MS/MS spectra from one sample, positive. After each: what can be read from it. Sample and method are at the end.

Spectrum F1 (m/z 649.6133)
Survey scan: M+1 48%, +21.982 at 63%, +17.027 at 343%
69.0699:39 "C5H9+"
71.0856:21 "C5H11+"
81.0699:17 "C6H9+"
83.0854:82 "C6H11+"
85.1012:26 "C6H13+"
95.0852:32 "C7H11+"
97.1009:100 "C7H13+"
109.1012:21 "C8H13+"
111.1166:76 "C8H15+"
125.1323:24 "C9H17+"
135.1175:17 "C10H15+"
364.6658:15
553.6725:19
Assignment: Tentative composition C42H81O4+. It comes off at 1200 s. Energy setting: 30.

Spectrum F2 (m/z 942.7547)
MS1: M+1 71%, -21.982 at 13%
105.0696:55 "C8H9+"
107.0855:43 "C8H11+"
109.1015:29 "C8H13+"
117.0697:50 "C9H9+"
119.0854:56 "C9H11+"
121.1012:37 "C9H13+"
129.0700:30 "C10H9+"
131.0853:100 "C10H11+"
133.1012:68 "C10H13+"
135.1166:39 "C10H15+"
143.0853:28 "C11H11+"
145.1016:46 "C11H13+"
147.1173:31 "C11H15+"
157.1006:30 "C12H13+"
159.1172:45 "C12H15+"
161.1332:40 "C12H17+"
171.1182:22
173.1335:23
185.1335:36
187.1493:19
201.1634:69 "C15H21+"
203.1784:21 "C15H23+"
267.2108:29 "C20H27+"
285.2205:20 "C20H29O+"
337.2737:55 "C21H37O3+"
339.2917:50 "C24H37N+•"
621.4892:22 "C44H63NO+•"
623.5034:92 "C41H67O4+"
Assignment: The ion is C61H100NO6+. Likely class: Glycerolipids. It comes off at 1202 s. Energy setting: 30.

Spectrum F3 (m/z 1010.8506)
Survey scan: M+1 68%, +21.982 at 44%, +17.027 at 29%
285.8159:10
310.3109:100 "C20H40NO+"
322.3091:14 "C21H40NO+"
522.8568:11
603.5344:63 "C39H71O4+"
604.5493:15
887.4372:12
Assignment: The ion is C60H117NO8P+. It comes off at 1203 s. Energy setting: 30.

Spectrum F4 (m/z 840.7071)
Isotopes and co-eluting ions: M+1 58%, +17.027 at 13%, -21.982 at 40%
91.0540:35 "C7H7+"
93.0698:32 "C7H9+"
95.0854:58 "C7H11+"
97.1005:20 "C7H13+"
105.0696:22 "C8H9+"
107.0853:30 "C8H11+"
109.1007:36 "C8H13+"
117.0698:18 "C9H9+"
119.0852:35 "C9H11+"
121.1009:49 "C9H13+"
123.1167:20 "C9H15+"
131.0856:24 "C10H11+"
133.1009:23 "C10H13+"
135.1166:40 "C10H15+"
145.1016:17 "C11H13+"
147.1172:18 "C11H15+"
149.1322:25 "C11H17+"
159.1167:21 "C12H15+"
161.1322:51 "C12H17+"
173.1328:18 "C13H17+"
175.1489:17
185.1331:18 "C14H17+"
297.2415:25 "C18H33O3+"
325.2738:31 "C20H37O3+"
521.4573:64 "C36H59NO+•"
547.4718:100 "C35H63O4+"
555.4409:54 "C36H59O4+"
583.4713:64 "C38H63O4+"
Assignment: The ion is C53H94NO6+. Likely class: Glycerolipids. It comes off at 1205 s. Energy setting: 30.

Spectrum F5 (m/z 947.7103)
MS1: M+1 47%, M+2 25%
320.9471:2
485.3385:2 "C32H46NaO2+"
587.8571:3
623.5118:5
632.9879:3
643.4777:3
645.4872:22 "C43H65O4+"
665.4543:13
856.5479:3
947.7086:100 "C61H96NaO6+ precursor"
Assignment: Tentative composition C61H96NaO6+. It comes off at 1206 s. Energy setting: 30.

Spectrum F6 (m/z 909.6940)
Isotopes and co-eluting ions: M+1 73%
101.0778:4
121.1013:5 "C9H13+"
585.4918:5
607.4669:10 "C38H64NaO4+"
631.4689:9 "C40H64NaO4+"
641.4540:10
909.6940:100 "C58H94NaO6+ precursor"
Assignment: Tentative composition C58H94NaO6+. It comes off at 1208 s. Energy setting: 30.

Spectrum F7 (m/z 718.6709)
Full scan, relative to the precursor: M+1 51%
81.0701:55 "C6H9+"
83.0856:83 "C6H11+"
85.1015:61 "C6H13+"
95.0853:77 "C7H11+"
97.1012:100 "C7H13+"
109.1014:61 "C8H13+"
111.1167:53 "C8H15+"
121.1005:44 "C9H13+"
141.8842:37
203.8420:30
244.7552:30
261.2219:46
279.2312:86 "C18H31O2+"
401.2684:33
653.8337:41
Assignment: The ion is C46H88NO4+. It comes off at 1210 s. Energy setting: 30.

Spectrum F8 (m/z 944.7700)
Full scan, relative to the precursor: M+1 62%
105.0699:30 "C8H9+"
107.0854:25 "C8H11+"
109.1012:24 "C8H13+"
117.0697:24 "C9H9+"
119.0853:36 "C9H11+"
121.1009:38 "C9H13+"
123.1171:11 "C9H15+"
129.0699:11 "C10H9+"
131.0853:40 "C10H11+"
133.1014:29 "C10H13+"
135.1168:21 "C10H15+"
145.1014:28 "C11H13+"
147.1169:17 "C11H15+"
149.1325:14 "C11H17+"
157.1010:11 "C12H13+"
159.1167:24 "C12H15+"
161.1328:24 "C12H17+"
173.1321:17 "C13H17+"
175.1481:13 "C13H19+"
185.1320:16 "C14H17+"
201.1635:41 "C15H21+"
267.2119:15
285.2209:11 "C20H29O+"
339.2890:17 "C21H39O3+"
361.2747:16 "C26H35N+•"
623.5045:27 "C44H65NO+•"
625.5187:100 "C41H69O4+"
645.4889:14
Assignment: The ion is C61H102NO6+. Likely class: Glycerolipids. It comes off at 1214 s. Energy setting: 30.

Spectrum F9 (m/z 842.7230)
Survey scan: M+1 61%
91.0541:35 "C7H7+"
93.0696:41 "C7H9+"
95.0854:93 "C7H11+"
97.1012:31 "C7H13+"
105.0698:30 "C8H9+"
107.0855:34 "C8H11+"
109.1010:63 "C8H13+"
119.0852:41 "C9H11+"
121.1009:58 "C9H13+"
123.1169:34 "C9H15+"
131.0853:28 "C10H11+"
133.1011:37 "C10H13+"
135.1168:41 "C10H15+"
137.1325:22 "C10H17+"
145.1011:25 "C11H13+"
149.1323:29 "C11H17+"
159.1170:31 "C12H15+"
161.1324:31 "C12H17+"
201.1634:26 "C15H21+"
299.2578:49 "C18H35O3+"
523.4725:100 "C33H63O4+"
543.4393:22 "C35H59O4+"
547.4722:35 "C35H63O4+"
549.4885:87 "C38H63NO+•"
557.4572:58 "C36H61O4+"
575.5035:21 "C37H67O4+"
583.4708:68 "C38H63O4+"
585.4874:40 "C38H65O4+"
Assignment: The ion is C53H96NO6+. Likely class: Glycerolipids. It comes off at 1217 s. Energy setting: 30.

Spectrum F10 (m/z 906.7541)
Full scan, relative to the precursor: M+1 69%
95.0854:64 "C7H11+"
105.0697:30 "C8H9+"
107.0853:39 "C8H11+"
109.1010:41 "C8H13+"
117.0699:25 "C9H9+"
119.0854:42 "C9H11+"
121.1010:52 "C9H13+"
123.1170:19 "C9H15+"
131.0853:37 "C10H11+"
133.1009:30 "C10H13+"
135.1167:37 "C10H15+"
145.1012:30 "C11H13+"
147.1171:21 "C11H15+"
149.1322:20 "C11H17+"
159.1164:25 "C12H15+"
161.1328:31 "C12H17+"
163.1475:25 "C12H19+"
173.1321:23 "C13H17+"
187.1483:17 "C14H19+"
201.1638:31 "C15H21+"
267.2114:17
325.2735:18 "C20H37O3+"
583.4697:16 "C38H63O4+"
585.4866:34 "C38H65O4+"
587.5036:100 "C38H67O4+"
611.5048:43
613.5211:21 "C43H67NO+•"
621.4847:22
Assignment: The ion is C58H100NO6+. Likely class: Glycerolipids. It comes off at 1219 s. Energy setting: 30.

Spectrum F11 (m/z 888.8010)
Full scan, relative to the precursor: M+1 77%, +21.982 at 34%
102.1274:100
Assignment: The ion is C56H106NO6+. Likely class: Glycerolipids. It comes off at 1219 s. Energy setting: 30.

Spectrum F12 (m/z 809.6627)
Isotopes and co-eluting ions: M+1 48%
89.9631:5
95.0854:2 "C7H11+"
97.1013:1 "C7H13+"
109.1006:1 "C8H13+"
121.1008:2 "C9H13+"
135.1169:2 "C10H15+"
170.1615:1
215.8148:1
432.4954:1
505.4231:1
519.4408:3 "C33H59O4+"
527.4052:3 "C32H56NaO4+"
533.4556:4 "C34H61O4+"
541.4204:5 "C33H58NaO4+"
547.4745:3
555.4372:5 "C34H60NaO4+"
561.4854:5
569.4536:4 "C35H62NaO4+"
583.4683:6 "C36H64NaO4+"
809.6631:100 "C50H90NaO6+ precursor"
Assignment: C50H90NaO6+; most likely C50H90O6 as [M+Na]+. No structure assigned. Likely class: Glycerolipids. It comes off at 1219 s. Energy setting: 30.

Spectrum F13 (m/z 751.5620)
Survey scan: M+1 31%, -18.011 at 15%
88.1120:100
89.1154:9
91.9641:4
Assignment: No confident match or formula. It comes off at 1224 s. Energy setting: 30.

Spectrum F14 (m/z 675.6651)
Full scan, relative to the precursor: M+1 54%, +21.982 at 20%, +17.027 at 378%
71.0491:5 "C4H7O+"
71.0856:20 "C5H11+"
81.0698:47 "C6H9+"
83.0854:61 "C6H11+"
85.1011:21 "C6H13+"
95.0854:100 "C7H11+"
97.1009:59 "C7H13+"
109.1010:93 "C8H13+"
111.1167:41 "C8H15+"
121.1013:7 "C9H13+"
123.1164:43 "C9H15+"
125.1325:14 "C9H17+"
135.1166:11 "C10H15+"
137.1325:22 "C10H17+"
139.1125:5
149.1326:10 "C11H17+"
151.1483:16 "C11H19+"
153.1274:5 "C10H17O+"
163.1488:5 "C12H19+"
165.1639:12 "C12H21+"
167.1432:5 "C11H19O+"
233.2266:13 "C17H29+"
251.2365:10 "C17H31O+"
261.2569:6 "C19H33+"
279.2677:8 "C19H35O+"
361.3839:10
389.4123:8
407.4250:4 "C28H55O+"
Assignment: Tentative composition C45H87O3+. Another ion of the same compound would help confirm this. It comes off at 1226 s. Energy setting: 30.

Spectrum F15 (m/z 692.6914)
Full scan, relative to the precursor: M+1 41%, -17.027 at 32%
81.0698:52 "C6H9+"
83.0855:81 "C6H11+"
88.1121:39
95.0854:99 "C7H11+"
97.1011:72 "C7H13+"
109.1008:100 "C8H13+"
111.1171:51 "C8H15+"
123.1167:53 "C9H15+"
125.1331:20 "C9H17+"
137.1320:24 "C10H17+"
139.1131:20
218.8371:17
279.2667:18
649.0181:16
666.8334:19
Assignment: Tentative composition C45H90NO3+. It comes off at 1228 s. Energy setting: 30.

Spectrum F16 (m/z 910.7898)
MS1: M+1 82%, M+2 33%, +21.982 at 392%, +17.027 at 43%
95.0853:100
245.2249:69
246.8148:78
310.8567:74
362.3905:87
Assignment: Unknown. It comes off at 1228 s. Energy setting: 30.

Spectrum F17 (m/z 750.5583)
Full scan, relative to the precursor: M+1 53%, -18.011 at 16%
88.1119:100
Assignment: Unassigned. It comes off at 1230 s. Energy setting: 30.

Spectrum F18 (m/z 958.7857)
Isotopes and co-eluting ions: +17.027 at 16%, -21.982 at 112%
105.0701:32 "C8H9+"
107.0855:22 "C8H11+"
109.1011:23 "C8H13+"
117.0696:28 "C9H9+"
119.0848:55 "C9H11+"
121.1012:42 "C9H13+"
129.0699:14 "C10H9+"
131.0855:57 "C10H11+"
133.1013:38 "C10H13+"
135.1173:23 "C10H15+"
143.0856:14 "C11H11+"
145.1015:34 "C11H13+"
147.1173:25 "C11H15+"
159.1174:31 "C12H15+"
161.1332:32
171.1167:13 "C13H15+"
173.1335:22
185.1330:28 "C14H17+"
187.1484:18 "C14H19+"
197.1350:16
201.1628:45 "C15H21+"
211.1503:14
267.2114:15
353.3066:43 "C25H39N+•"
637.5216:35 "C45H67NO+•"
639.5343:100 "C42H71O4+"
640.5403:14
645.4826:15
Assignment: The ion is C62H104NO6+. Likely class: Glycerolipids. It comes off at 1232 s. Energy setting: 30.

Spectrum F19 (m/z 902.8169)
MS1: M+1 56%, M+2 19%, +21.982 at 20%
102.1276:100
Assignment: The ion is C57H108NO6+. It comes off at 1233 s. Energy setting: 30.

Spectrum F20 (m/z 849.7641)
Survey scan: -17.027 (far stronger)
376.9713:64
560.4774:61 "C36H64O4+•"
582.4600:100 "C33H62N2O6+•"
588.5056:88
837.5334:60
Assignment: The ion is C52H101N2O6+. Another ion of the same compound would help confirm this. It comes off at 1234 s. Energy setting: 30.

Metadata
Source: Caenorhabditis elegans
Acquired on: Thermo Orbitrap ID-X Tribrid
Material: whole worms (day 1 adults)
Time: day 1 adult
Genotype: osm-8(dr170) mutant
Medium: NGM plates with OP50, 51 mM NaCl
Method: positive mode lipidomics, C18
Sample: sample source: C.Elegans tissue
Dataset: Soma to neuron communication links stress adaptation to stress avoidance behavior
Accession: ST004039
